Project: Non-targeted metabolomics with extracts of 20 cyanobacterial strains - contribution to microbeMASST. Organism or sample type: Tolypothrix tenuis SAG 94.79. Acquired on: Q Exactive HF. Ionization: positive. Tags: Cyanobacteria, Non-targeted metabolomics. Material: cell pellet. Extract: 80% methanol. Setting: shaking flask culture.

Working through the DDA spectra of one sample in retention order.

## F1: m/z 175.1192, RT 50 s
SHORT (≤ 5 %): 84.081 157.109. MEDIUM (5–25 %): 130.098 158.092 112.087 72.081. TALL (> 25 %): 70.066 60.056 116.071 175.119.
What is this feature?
Arginine, C6H14N4O2, [M+H]+, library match (level 2). SMILES N=C(N)NCCCC(N)C(=O)O.
Annotated peaks: 70.066 C4H8N+; 72.081 C4H10N+; 112.087 C5H10N3+ (loss of CH5NO2); 116.071 C5H10NO2+ (loss of CH5N3); 130.098 C5H12N3O+ (loss of CH3NO); 157.109 C6H13N4O+ (loss of H2O); 158.092 C6H12N3O2+ (loss of NH3); 175.119 C6H15N4O2+ (precursor)

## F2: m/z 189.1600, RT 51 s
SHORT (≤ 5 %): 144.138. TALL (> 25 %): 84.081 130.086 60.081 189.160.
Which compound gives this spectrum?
Ion formula C9H21N2O2+; adduct and structure open.
Annotated peaks: 60.081 C3H10N+; 84.081 C5H10N+; 130.086 C6H12NO2+ (loss of C3H9N); 189.160 C9H21N2O2+ (precursor)

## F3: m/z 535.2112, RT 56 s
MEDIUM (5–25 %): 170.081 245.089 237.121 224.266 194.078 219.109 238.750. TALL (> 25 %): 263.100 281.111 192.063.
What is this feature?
Unassigned.
